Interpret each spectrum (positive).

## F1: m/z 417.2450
304.1608;100 <C11H22N5O5+ loss of C6H11NO>, 72.0814;97 <C4H10N+>, 116.0707;70 <C5H10NO2+>, 417.2446;66 <precursor>, 70.0658;63 <C4H8N+>, 118.0863;50 <C5H12NO2+>, 129.1022;39 <C6H13N2O+>, 86.0969;21 <C5H12N+>, 84.0813;19 <C5H10N+>, 271.1759;19 <C12H23N4O3+ loss of C5H10N2O3>, 130.0498;18 <C5H8NO3+>, 286.1508;17 <C11H20N5O4+ loss of C6H13NO2>, 203.1022;16 <C8H15N2O4+>, 112.0871;12 <C5H10N3+>, 202.0165;11, 115.0867;11 <C5H11N2O+>, 140.0816;11 <C6H10N3O+>, 175.1188;10 <C6H15N4O2+>, 187.0897;10, 228.1227;9 <C11H18NO4+ loss of C6H15N5O2>, 305.1653;9, 89.1077;9 <C4H13N2+>, 146.0269;9, 275.1493;9, 125.0709;8 <C6H9N2O+>, 241.1003;8, 130.0861;8 <C6H12NO2+>, 158.0923;7 <C6H12N3O2+>
Which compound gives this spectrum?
Likely formula C17H32N6O6 ([M+H]+, ion C17H33N6O6+). Class: Polypeptides. (p = 0.98). Retention 426 s. CE 30.

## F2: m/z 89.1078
72.0815;100 <C4H10N+ loss of NH3>, 73.0848;5, 72.0452;2
What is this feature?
Ion formula C4H13N2+; adduct and structure open. Class: Organonitrogen compounds. May be an in-source fragment. (p = 1.00). Retention 415 s. CE 30.

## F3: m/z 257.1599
257.1605;100 <precursor>, 70.0658;23 <C4H8N+ loss of C7H13N3O3>, 213.1230;22 <C10H17N2O3+ loss of CH4N2>, 121.0648;18 <C8H9O+ loss of C3H12N4O2>, 84.0813;17 <C5H10N+ loss of C6H11N3O3>, 214.1547;14 <C10H20N3O2+ loss of HNCO>, 112.0871;12 <C5H10N3+ loss of C6H11NO3>, 115.0867;12 <C5H11N2O+ loss of C6H10N2O2>, 223.1073;9, 255.1449;8, 211.1439;8, 122.0716;7 <C6H8N3+ loss of C5H13NO3>, 110.0715;7 <C5H8N3+ loss of C6H13NO3>, 211.1550;6 <C10H19N4O+ loss of CH2O2>, 210.1234;6 <C10H16N3O2+ loss of CH5NO>, 72.0815;6 <C4H10N+ loss of C7H11N3O3>, 137.1071;6 <C8H13N2+ loss of C3H8N2O3>, 240.1336;6 <C11H18N3O3+ loss of NH3>, 151.9833;5, 156.0766;5 <C6H10N3O2+ loss of C5H11NO>, 195.1126;5 <C10H15N2O2+ loss of CH6N2O>, 116.0708;5 <C5H10NO2+ loss of C6H11N3O>, 178.0862;5 <C10H12NO2+ loss of CH9N3O>, 213.0691;4, 241.1181;4, 140.0816;4 <C6H10N3O+ loss of C5H11NO2>, 158.0921;4 <C6H12N3O2+ loss of C5H9NO>, 150.0493;4
Identity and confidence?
Ion formula probably C11H21N4O3+. This ion alone may not settle the call. (p = 0.63). Retention 411 s. CE 30.

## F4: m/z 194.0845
194.0843;100 <precursor>, 72.0814;56 <C4H10N+ loss of C3H6O3S>, 148.0754;28, 123.0110;18 <C3H7O3S+ loss of C4H9N>, 123.0553;10, 135.0439;9, 146.0810;8 <C6H12NO3+ loss of CH4S>, 98.0240;8 <C4H4NO2+ loss of C3H12OS>, 125.0345;7, 130.1048;5, 129.1014;5, 132.1114;4, 124.0392;4, 58.0660;4 <C3H8N+ loss of C4H8O3S>, 100.0760;4 <C5H10NO+ loss of C2H6O2S>, 131.1080;3, 70.0658;3 <C4H8N+ loss of C3H8O3S>, 153.0291;3, 149.0790;3, 147.0799;3, 73.0847;3, 71.0735;3, 86.0968;2, 167.0700;2, 59.0500;2, 146.0267;2, 88.0946;2, 102.0552;2
Best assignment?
Ion formula C7H16NO3S+; adduct and structure open. This ion alone may not settle the call. (p = 0.92). Retention 427 s. CE 30.

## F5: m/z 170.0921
124.0869;100 <C6H10N3+ loss of CH2O2>, 170.0921;64 <precursor>, 109.0762;18 <C6H9N2+ loss of CH3NO2>, 125.1073;8, 125.0903;7, 152.0704;6, 168.0652;6, 126.1278;3, 130.0862;3, 126.1026;3, 96.0686;3, 97.0763;3 <C5H9N2+ loss of C2H3NO2>, 125.0709;2 <C6H9N2O+ loss of CH3NO>, 154.0861;2, 126.0912;2, 110.0795;2, 114.0914;2, 124.0395;2, 70.0658;1, 153.0654;1, 168.1130;1, 142.0861;1, 153.1019;1, 83.0609;1 <C4H7N2+ loss of C3H5NO2>, 125.0840;1, 153.0738;1
What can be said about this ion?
[M+H]+, C7H11N3O2, Cn1cnc(CC(N)C(=O)O)c1, 1-Methyl-L-histidine [level 2] The isomer 3-methylhistidine (Cn1cncc1CC(N)C(=O)O) fits about as well. Class: Organic acids and derivatives / Carboxylic acids and derivatives. Retention 419 s. CE 30.

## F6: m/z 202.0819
185.0554;100 <C7H9N2O4+ loss of NH3>, 143.0450;35 <C5H7N2O3+ loss of C2H5NO>, 115.0503;11 <C4H7N2O2+ loss of C3H5NO2>, 186.0588;8, 70.0658;5 <C4H8N+ loss of C3H4N2O4>, 202.0818;2 <precursor>, 129.1022;2, 84.0813;2, 144.0482;2, 85.0400;2, 155.0812;2, 130.0861;1, 72.0814;1, 167.0448;1, 186.1120;1
What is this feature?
Ion formula C7H12N3O4+; adduct and structure open. (p = 1.00). Retention 437 s. CE 30.

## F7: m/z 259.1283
259.1284;100 <precursor>, 115.0868;73 <C5H11N2O+ loss of C6H8O4>, 213.1231;54 <C10H17N2O3+ loss of CH2O2>, 70.0658;44 <C4H8N+ loss of C7H11NO5>, 257.1604;40, 84.0813;37 <C5H10N+ loss of C6H9NO5>, 223.1074;34 <C11H15N2O3+ loss of 2 H2O>, 86.0969;26 <C5H12N+ loss of C6H7NO5>, 178.0861;25 <C10H12NO2+ loss of CH7NO3>, 74.0607;23 <C3H8NO+ loss of C8H11NO4>, 242.1129;23, 120.0656;20 <C4H10NO3+ loss of C7H9NO2>, 214.1183;20, 122.0714;19, 147.1127;15 <C6H15N2O2+ loss of C5H4O3>, 159.0763;14 <C6H11N2O3+ loss of C5H8O2>, 241.1179;13 <C11H17N2O4+ loss of H2O>, 132.1019;12 <C6H14NO2+ loss of C5H5NO3>, 211.1075;10 <C10H15N2O3+ loss of CH4O2>, 195.1127;10 <C10H15N2O2+ loss of CH2O2 + H2O>, 165.1021;8 <C9H13N2O+ loss of C2H6O4>, 215.0844;8, 213.0688;7, 130.0863;6 <C6H12NO2+ loss of C5H7NO3>, 99.0920;6 <C5H11N2+ loss of C6H8O5>, 132.0114;6, 196.0967;6 <C10H14NO3+ loss of CH5NO2>, 214.1544;5
Which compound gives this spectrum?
Likely formula C11H18N2O5 ([M+H]+, ion C11H19N2O5+). Class: Carboxylic acids and derivatives. (p = 0.94). Retention 402 s. CE 30.

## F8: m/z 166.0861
120.0808;100 <C8H10N+ loss of CH2O2>, 166.0861;28 <precursor>, 80.0500;21 <C5H6N+ loss of C4H6O2>, 87.0445;18 <C4H7O2+ loss of C5H5N>, 101.0979;16, 123.0441;14 <C7H7O2+ loss of C2H5N>, 121.0841;9, 148.1062;8, 164.0452;7, 119.1082;5, 119.0493;4 <C8H7O+ loss of CH5NO>, 131.0491;4, 118.9621;3, 147.1028;3, 118.0864;3, 147.0438;3, 149.0595;3, 109.0762;2, 100.0945;2, 125.0345;2, 164.0857;2, 95.0496;2, 148.0391;2, 164.0917;2, 103.0545;2, 164.1104;2, 124.0870;2, 102.9851;2
What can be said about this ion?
Likely formula C9H11NO2 ([M+H]+, ion C9H12NO2+). (p = 0.98). Retention 436 s. CE 30.
Possible structures for C9H11NO2 [M+H]+ (probability): Phenylalanine, NC(Cc1ccccc1)C(=O)O: 36%; other: 64%

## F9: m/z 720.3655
577.3082;100, 605.3031;78 <C27H41N8O8+ loss of C5H9NO2>, 235.1184;68, 110.0714;63 <C5H8N3+>, 253.1290;56, 450.2338;56, 468.2444;38, 578.3110;33, 156.0766;32 <C6H10N3O2+>, 492.2192;32, 623.3136;30 <C27H43N8O9+ loss of C5H7NO>, 129.1022;29 <C6H13N2O+>, 606.3061;27, 440.2495;24, 251.1497;22, 720.3661;21 <precursor>, 355.1604;19, 351.2495;15, 451.2368;13, 624.3163;12, 84.0812;12 <C5H10N+>, 447.1976;9, 337.1498;9, 469.2475;9, 116.0707;9 <C5H10NO2+>, 207.1490;9 <C12H19N2O+>, 138.0661;9 <C6H8N3O+>, 221.1393;9
What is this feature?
Likely formula C32H49N9O10 ([M+H]+, ion C32H50N9O10+). Class: Polypeptides. (p = 0.92). Retention 421 s. CE 30.

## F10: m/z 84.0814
84.0813;100 <precursor>, 56.0503;15 <C3H6N+ loss of C2H4>, 55.0551;2 <C4H7+ loss of CH3N>, 67.0550;2 <C5H7+ loss of NH3>, 82.0657;1, 68.0502;1 <C4H6N+ loss of CH4>, 57.0707;1 <C4H9+ loss of HCN>, 57.0537;1
Annotation?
Ion formula C5H10N+; adduct and structure open. (p = 1.00). Retention 407 s. CE 30.
Possible structures (probability): Prolinol, OCC1CCCN1 as [M+H-H2O]+: 14%; piperidin-3-ol, OC1CCCNC1 as [M+H-H2O]+: 10%; Tetrahydropyridine, C1=CNCCC1 as [M+H]+: 5%; other: 71%

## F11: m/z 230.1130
184.1079;100 <C8H14N3O2+ loss of CH2O2>, 230.1132;16 <precursor>, 185.1114;8, 70.0658;7 <C4H8N+ loss of C5H8N2O4>, 166.0973;4 <C8H12N3O+ loss of CH2O2 + H2O>, 149.0708;4, 167.0814;1
What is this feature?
Likely formula C9H15N3O4 ([M+H]+, ion C9H16N3O4+). Class: Carboxylic acids and derivatives. (p = 0.90). Retention 409 s. CE 30.

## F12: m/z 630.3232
244.1287;100 <C10H18N3O4+>, 147.0762;20 <C5H11N2O3+>, 70.0658;16 <C4H8N+>, 245.1321;11, 369.1913;8, 227.1022;7 <C10H15N2O4+>, 387.2019;6, 391.1969;6, 129.1022;5 <C6H13N2O+>, 240.1339;5 <C11H18N3O3+>, 116.0707;4 <C5H10NO2+>, 222.1232;3, 120.0809;3, 84.0813;3, 337.1866;3, 217.1332;2, 456.2599;2, 630.3256;2 <precursor>, 359.2073;2, 484.2537;2, 72.0814;2, 370.1951;2, 284.1229;2, 226.1184;2, 309.1915;1, 130.0497;1, 86.0968;1, 155.0812;1
Identity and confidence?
Likely formula C30H43N7O8 ([M+H]+, ion C30H44N7O8+). Class: Polypeptides. (p = 0.97). Retention 435 s. CE 30.
Possible structures for C30H43N7O8 [M+H]+ (probability): NCCCCC(NC(=O)C1CCC(=O)N1)C(=O)NC(Cc1ccccc1)C(=O)N1CCCC1C(=O)NC(CCC(N)=O)C(=O)O (in silico): 23%; other: 77%

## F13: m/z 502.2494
187.1074;100 <C8H15N2O3+>, 72.0814;41 <C4H10N+>, 70.0658;32 <C4H8N+>, 116.0707;15 <C5H10NO2+>, 199.0710;11 <C8H11N2O4+>, 188.1109;9, 217.0815;8 <C8H13N2O5+>, 500.2277;5, 118.0864;5 <C5H12NO2+>, 129.1021;4, 298.1392;3, 104.0530;3, 292.1398;3, 84.0813;3, 189.0868;2, 171.0761;2, 89.1078;2, 403.1743;2, 253.1181;2, 270.1441;2, 73.0847;2, 86.0969;2, 286.1753;1, 173.0916;1, 254.1237;1, 271.1281;1, 237.0983;1, 130.0863;1
Identity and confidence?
Likely formula C21H35N5O9 ([M+H]+, ion C21H36N5O9+). Class: Polypeptides. (p = 0.97). Retention 431 s. CE 30.

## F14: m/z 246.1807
147.1126;100 <C6H15N2O2+ loss of C5H9NO>, 72.0815;66 <C4H10N+ loss of C7H14N2O3>, 246.1808;47 <precursor>, 183.1490;46 <C10H19N2O+ loss of CH5NO2>, 84.0813;46 <C5H10N+ loss of C6H14N2O3>, 130.0862;36 <C6H12NO2+ loss of C5H12N2O>, 70.0658;17 <C4H8N+ loss of C7H16N2O3>, 191.0448;11, 125.0346;10 <C5H5N2O2+ loss of C6H19NO>, 209.0554;9, 147.0763;8 <C5H11N2O3+ loss of C6H13N>, 88.0220;7, 155.0449;7, 148.1158;7, 184.1523;5, 98.0968;5 <C6H12N+ loss of C5H12N2O3>, 210.0588;4, 167.0449;4, 179.0450;3, 86.0970;3, 73.0848;3, 129.1022;3, 244.1286;3, 116.0708;2, 55.0551;2, 130.0498;2, 131.0895;2, 115.1231;2
Best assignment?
Likely formula C11H23N3O3 ([M+H]+, ion C11H24N3O3+). Class: Carboxylic acids and derivatives. (p = 0.97). Retention 419 s. CE 30.

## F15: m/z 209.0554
139.0500;100 <C6H7N2O2+ loss of C3H2O2>, 167.0449;53 <C7H7N2O3+ loss of C2H2O>, 209.0554;43 <precursor>, 181.0605;21 <C8H9N2O3+ loss of CO>, 84.0449;19 <C4H6NO+ loss of C5H3NO3>, 125.0345;11 <C5H5N2O2+ loss of C4H4O2>, 163.0500;8 <C8H7N2O2+ loss of CH2O2>, 140.0533;7, 191.0448;4 <C9H7N2O3+ loss of H2O>, 168.0482;4, 207.0763;2, 113.0836;2, 120.0389;2, 182.0639;2, 181.0968;2, 153.0660;2, 136.0391;2, 70.0658;2, 193.0349;2, 185.0557;2, 131.0939;2, 137.0707;2, 111.0556;2, 72.0814;2, 164.0817;2, 86.0606;2, 124.0392;2, 70.0294;2
What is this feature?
Ion formula C9H9N2O4+; adduct and structure open. (p = 0.97). Retention 411 s. CE 30.

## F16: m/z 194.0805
148.0755;100 <C9H10NO+ loss of CH2O2>, 194.0823;50 <precursor>, 72.0815;21, 149.0789;11, 123.0553;9, 123.0111;8, 146.0811;6, 70.0659;3, 100.0760;2, 146.0598;2, 134.0599;2, 102.0552;2, 121.0650;1, 135.0440;1, 108.0448;1, 73.0849;1, 128.0708;1, 71.0737;1, 147.0802;1
Annotation?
Likely formula C10H11NO3 ([M+H]+, ion C10H12NO3+). (p = 0.95). Retention 414 s. CE 30.

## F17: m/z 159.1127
72.0815;100 <C4H10N+ loss of C3H5NO2>, 118.0863;42 <C5H12NO2+ loss of C2H3N>, 101.0600;19 <C5H9O2+ loss of C2H6N2>, 60.0816;15 <C3H10N+ loss of C4H5NO2>, 84.0813;8 <C5H10N+ loss of C2H5NO2>, 55.0551;5 <C4H7+ loss of C3H8N2O2>, 73.0848;4, 114.0373;4, 141.0003;4, 96.0811;4, 142.0862;3, 70.0658;3, 95.0495;3, 119.0897;3, 114.0915;3, 157.0970;2, 83.0497;2, 89.1078;2, 53.0395;2, 113.1075;2, 112.0759;2, 116.0708;2, 105.0450;1, 114.0009;1, 71.0498;1, 159.1124;1 <precursor>, 84.0450;1, 88.0762;1
Annotation?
Ion formula C7H15N2O2+; adduct and structure open. Class: Carboxylic acids and derivatives. (p = 1.00). Retention 416 s. CE 30.

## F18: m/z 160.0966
160.0966;100 <precursor>, 96.0811;56 <C6H10N+ loss of CH2O2 + H2O>, 158.0922;49, 142.0861;36 <C7H12NO2+ loss of H2O>, 114.0915;16 <C6H12NO+ loss of CH2O2>, 101.0600;15 <C5H9O2+ loss of C2H5NO>, 60.0816;11 <C3H10N+ loss of C4H4O3>, 112.0871;10, 55.0551;4 <C4H7+ loss of C3H7NO3>, 97.0844;4, 114.0009;4, 70.0658;4 <C4H8N+ loss of C3H6O3>, 143.0894;4, 72.0814;3 <C4H10N+ loss of C3H4O3>, 114.0374;3, 143.0033;2, 116.0707;2, 83.0496;2, 141.0654;1, 115.0865;1, 115.0947;1, 113.0905;1, 98.0062;1, 141.9956;1, 102.0634;1, 118.0863;1, 113.1075;1, 84.0813;1
Annotation?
Ion formula C7H14NO3+; adduct and structure open. (p = 0.99). Retention 436 s. CE 30.

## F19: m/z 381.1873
155.0926;100 <C6H11N4O+>, 110.0715;88 <C5H8N3+>, 266.1243;60 <C11H16N5O3+ loss of C5H9NO2>, 249.0979;46 <C11H13N4O3+ loss of C5H12N2O2>, 227.1023;23 <C10H15N2O4+ loss of C6H10N4O>, 226.1183;20 <C10H16N3O3+ loss of C6H9N3O2>, 118.0864;16 <C5H12NO2+>, 72.0815;14 <C4H10N+>, 116.0708;13 <C5H10NO2+>, 251.0513;10 <C8H7N6O4+ loss of C8H18O>, 221.1030;9 <C10H13N4O2+ loss of C6H12N2O3>, 248.1138;9 <C11H14N5O2+ loss of C5H11NO3>, 346.1513;7 <C16H20N5O4+ loss of H2O + NH3>, 267.1280;7, 70.0658;7 <C4H8N+>, 130.0862;7 <C6H12NO2+>, 336.1544;6, 284.1347;5 <C11H18N5O4+ loss of C5H7NO>, 84.0813;5 <C5H10N+>, 229.1543;5 <C11H21N2O3+ loss of C5H4N4O2>, 250.1017;5, 318.1439;5, 138.0661;5 <C6H8N3O+>, 156.0958;5, 101.0712;5 <C4H9N2O+>, 381.1866;4 <precursor>, 129.1023;4 <C6H13N2O+>, 228.1056;4
Annotation?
Likely formula C16H24N6O5 ([M+H]+, ion C16H25N6O5+). Class: Carboxylic acids and derivatives. (p = 0.98). Retention 425 s. CE 30.
Possible structures for C16H24N6O5 [M+H]+ (probability): NC(=O)CCC(NC(=O)C(N)Cc1cnc[nH]1)C(=O)N1CCCC1C(=O)O: 43%; other: 57%

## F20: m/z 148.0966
74.0243;100 <C2H4NO2+ loss of C4H10O>, 130.0862;9 <C6H12NO2+ loss of H2O>, 148.0967;8 <precursor>, 146.1174;3, 102.0916;3, 84.0813;3, 75.0276;2, 86.0606;2, 72.0815;2, 87.0445;2, 101.0172;1
What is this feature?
Ion formula C6H14NO3+; adduct and structure open. Class: Carboxylic acids and derivatives. (p = 1.00). Retention 400 s. CE 30.

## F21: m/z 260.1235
260.1236;100 <precursor>, 86.0969;19 <C5H12N+ loss of C5H6N2O5>, 70.0658;13 <C4H8N+ loss of C6H10N2O5>, 132.1018;12 <C6H14NO2+ loss of C4H4N2O3>, 84.0813;11 <C5H10N+ loss of C5H8N2O5>, 213.1230;10, 115.0867;10 <C5H11N2O+ loss of C5H7NO4>, 214.1183;5 <C9H16N3O3+ loss of CH2O2>, 74.0607;5 <C3H8NO+ loss of C7H10N2O4>, 83.0609;5 <C4H7N2+ loss of C6H11NO5>, 120.0656;5 <C4H10NO3+ loss of C6H8N2O2>, 130.0862;4 <C6H12NO2+ loss of C4H6N2O3>, 84.0449;4 <C4H6NO+ loss of C6H12N2O4>, 159.0762;4 <C6H11N2O3+ loss of C4H7NO2>, 242.1127;4 <C10H16N3O4+ loss of H2O>, 223.1073;4, 198.1122;3, 130.0498;3 <C5H8NO3+ loss of C5H10N2O2>, 147.1126;3 <C6H15N2O2+ loss of C4H3NO3>, 178.0859;3, 244.1176;3, 136.0756;2 <C8H10NO+ loss of C2H8N2O4>, 116.0707;2 <C5H10NO2+ loss of C5H8N2O3>, 132.0113;2, 215.0845;2, 213.0689;2, 195.1126;2, 129.1022;1 <C6H13N2O+ loss of C4H5NO4>
What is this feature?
Ion formula probably C10H18N3O5+. (p = 0.65). Retention 413 s. CE 30.

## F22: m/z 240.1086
196.0827;100 <C7H10N5O2+ loss of C2H4O>, 165.0643;44 <C6H7N5O+•>, 240.1086;41 <precursor>, 168.0878;40 <C6H10N5O+ loss of C3H4O2>, 222.0981;34 <C9H12N5O2+ loss of H2O>, 221.0917;19 <C9H11N5O2+•>, 166.0724;17 <C6H8N5O+ loss of C3H6O2>, 180.0879;16 <C7H10N5O+ loss of C2H4O2>, 84.0813;16, 179.0802;13 <C7H9N5O+•>, 72.0815;13, 89.1078;11, 193.1334;8, 154.0721;8 <C5H8N5O+ loss of C4H6O2>, 70.0658;7, 197.0861;7, 178.0723;7 <C7H8N5O+ loss of C2H6O2>, 151.9833;6, 177.1021;6, 130.0863;6, 195.0752;5, 120.0114;5, 111.0918;4, 184.1439;4, 195.1125;4, 193.0970;3, 169.0913;3, 126.0662;3 <C5H8N3O+ loss of C4H6N2O2>
Which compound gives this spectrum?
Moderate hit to Dihydrobiopterin, CC(O)C(O)C1=Nc2c([nH]c(N)nc2=O)NC1; C9H13N5O3 as [M+H]+. The formula is firmer than the structure. Belongs to Pteridines and derivatives. Retention 417 s. CE 30.

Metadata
Sample origin: Mus musculus gut microbiota
Acquired on: Thermo Q Exactive Orbitrap
Method: HILIC positive mode
Treatment: 13C-cellulose
Material: culture medium of fecal microbiota
Dose: 4 g/L
Time: 24 h
Sample metadata: chromatography: HILIC; SeQuant ZIC-HILIC (150 x 2.1mm, 5um)
Dataset: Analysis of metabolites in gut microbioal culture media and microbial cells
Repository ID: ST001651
